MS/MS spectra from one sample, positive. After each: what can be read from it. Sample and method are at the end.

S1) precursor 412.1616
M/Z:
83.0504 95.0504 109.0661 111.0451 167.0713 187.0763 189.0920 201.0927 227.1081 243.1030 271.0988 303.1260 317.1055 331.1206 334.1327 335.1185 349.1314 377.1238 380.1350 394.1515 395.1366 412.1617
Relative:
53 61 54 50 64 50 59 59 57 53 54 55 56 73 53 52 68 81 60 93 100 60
Fragment formulas: 395.1366 C19H23O9+, 394.1515 C19H24NO8+, 349.1314 C18H21O7+, 331.1206 C18H19O6+. Ion formula C19H26NO9+; adduct and structure open. RT = 4.5 min

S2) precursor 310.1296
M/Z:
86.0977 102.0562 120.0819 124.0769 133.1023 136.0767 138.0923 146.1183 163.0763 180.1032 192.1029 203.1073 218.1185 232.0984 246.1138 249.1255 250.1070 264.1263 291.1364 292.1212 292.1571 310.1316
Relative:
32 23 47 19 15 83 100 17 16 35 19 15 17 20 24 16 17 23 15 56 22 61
Main product ions: 292.1212 C15H18NO5+, 138.0923 C8H12NO+, 136.0767 C8H10NO+, 120.0819 C8H10N+. Likely formula C15H19NO6 ([M+H]+, ion C15H20NO6+). RT = 4.5 min

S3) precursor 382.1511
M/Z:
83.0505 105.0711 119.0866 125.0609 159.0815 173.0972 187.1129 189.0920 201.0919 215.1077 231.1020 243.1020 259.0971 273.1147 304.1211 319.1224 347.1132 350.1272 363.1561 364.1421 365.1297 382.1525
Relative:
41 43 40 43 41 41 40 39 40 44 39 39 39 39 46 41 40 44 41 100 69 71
Peaks explained: 364.1421 C18H22NO7+, 350.1272 C17H20NO7+, 304.1211 C16H18NO5+, 215.1077 C14H15O2+, 125.0609 C7H9O2+, 105.0711 C8H9+. Ion formula C18H24NO8+; adduct and structure open. RT = 4.5 min

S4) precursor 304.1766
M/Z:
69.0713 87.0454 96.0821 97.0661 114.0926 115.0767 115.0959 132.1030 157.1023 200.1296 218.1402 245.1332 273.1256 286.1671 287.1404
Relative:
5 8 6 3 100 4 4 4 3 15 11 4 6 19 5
Peaks explained: 286.1671 C14H24NO5+, 114.0926 C6H12NO+. Likely formula C14H25NO6 ([M+H]+, ion C14H26NO6+). RT = 4.5 min

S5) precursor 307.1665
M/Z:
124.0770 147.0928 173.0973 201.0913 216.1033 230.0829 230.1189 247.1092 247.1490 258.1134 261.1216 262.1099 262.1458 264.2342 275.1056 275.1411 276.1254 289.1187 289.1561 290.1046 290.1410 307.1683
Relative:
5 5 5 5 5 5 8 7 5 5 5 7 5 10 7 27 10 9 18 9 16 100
Fragment formulas: 290.1410 C16H20NO4+, 289.1561 C16H21N2O3+, 276.1254 C15H18NO4+, 275.1411 C15H19N2O3+, 262.1099 C14H16NO4+, 230.1189 C14H16NO2+. Ion formula C16H23N2O4+; adduct and structure open. RT = 4.5 min

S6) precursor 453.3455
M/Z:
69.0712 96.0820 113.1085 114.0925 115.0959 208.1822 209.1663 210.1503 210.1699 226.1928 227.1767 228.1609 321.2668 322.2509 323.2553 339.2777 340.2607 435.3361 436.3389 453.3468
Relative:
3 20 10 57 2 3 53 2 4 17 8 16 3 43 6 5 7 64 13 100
Ion formula C24H45N4O4+; adduct and structure open. Class: Lactams. RT = 4.5 min

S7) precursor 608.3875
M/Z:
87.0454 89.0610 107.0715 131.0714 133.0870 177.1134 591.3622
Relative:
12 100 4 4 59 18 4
Fragments: 177.1134 C8H17O4+, 89.0610 C4H9O2+, 87.0454 C4H7O2+. Level 3: C26H54O14 | [M+NH4]+ | HO-PEG13-OH or isomer | OCCOCCOCCOCCOCCOCCOCCOCCOCCOCCOCCOCCOCCO. RT = 4.5 min

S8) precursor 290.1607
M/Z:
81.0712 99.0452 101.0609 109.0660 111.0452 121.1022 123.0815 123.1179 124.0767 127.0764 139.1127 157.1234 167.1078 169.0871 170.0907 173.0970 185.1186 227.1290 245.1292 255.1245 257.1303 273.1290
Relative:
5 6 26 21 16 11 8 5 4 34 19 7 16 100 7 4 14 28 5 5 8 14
Peaks explained: 227.1290 C12H19O4+, 169.0871 C9H13O3+, 127.0764 C7H11O2+. Likely formula C13H20O6 ([M+NH4]+, ion C13H24NO6+). RT = 4.5 min.
Structure candidates for C13H20O6 [M+NH4]+, most likely first: 6,8-dioxotridecanedioic acid, O=C(O)CCCCC(=O)CC(=O)CCCCC(=O)O: 0.05; CCC1CC(=O)OC(C)CC(=O)OC(C)CC(=O)O1: 0.03; CC(C)(CC(=O)CC(=O)CC(C)(C)C(=O)O)C(=O)O (in silico): 0.03; other: 0.89

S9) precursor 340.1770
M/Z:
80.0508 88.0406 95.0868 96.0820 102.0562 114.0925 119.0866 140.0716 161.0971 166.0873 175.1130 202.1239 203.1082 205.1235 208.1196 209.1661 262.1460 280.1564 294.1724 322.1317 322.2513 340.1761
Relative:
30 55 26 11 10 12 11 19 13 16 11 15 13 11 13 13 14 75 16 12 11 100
Main product ions: 280.1564 C15H22NO4+, 95.0868 C7H11+, 88.0406 C3H6NO2+, 80.0508 C5H6N+. Likely formula C17H25NO6 ([M+H]+, ion C17H26NO6+). Class: Carboxylic acids and derivatives. RT = 4.5 min

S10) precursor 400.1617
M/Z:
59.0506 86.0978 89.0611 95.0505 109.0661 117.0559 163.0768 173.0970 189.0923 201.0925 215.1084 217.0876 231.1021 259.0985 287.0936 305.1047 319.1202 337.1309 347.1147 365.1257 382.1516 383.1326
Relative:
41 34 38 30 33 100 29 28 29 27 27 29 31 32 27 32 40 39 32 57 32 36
Fragments: 365.1257 C18H21O8+, 319.1202 C17H19O6+, 117.0559 C5H9O3+, 59.0506 C3H7O+. Ion formula C18H26NO9+; adduct and structure open. RT = 4.6 min

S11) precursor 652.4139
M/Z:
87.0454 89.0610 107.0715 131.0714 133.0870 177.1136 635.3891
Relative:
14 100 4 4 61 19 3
Fragments: 177.1136 C8H17O4+, 89.0610 C4H9O2+, 87.0454 C4H7O2+. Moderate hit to HO-PEG14-OH, OCCOCCOCCOCCOCCOCCOCCOCCOCCOCCOCCOCCOCCOCCO; C28H58O15 as [M+NH4]+. The formula is firmer than the structure. RT = 4.7 min

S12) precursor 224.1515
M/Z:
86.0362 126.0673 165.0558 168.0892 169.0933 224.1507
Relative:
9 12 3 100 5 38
Fragment formulas: 168.0892 C6H10N5O+, 126.0673 C5H8N3O+. Likely formula C10H17N5O ([M+H]+, ion C10H18N5O+). Class: Triazines. RT = 4.7 min.
Structure candidates for C10H17N5O [M+H]+, most likely first: CC(C)(C)Nc1nc(NC2CC2)nc(=O)[nH]1: 0.49; C=CCOc1nc(N)nc(NC(C)(C)C)n1 (in silico): 0.04; other: 0.47

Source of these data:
Listed for the study as a whole: Synechococcus, environmental samples
MS platform: Q Exactive
Sample: material: marine DOM; method: Pos mode, MS2
Data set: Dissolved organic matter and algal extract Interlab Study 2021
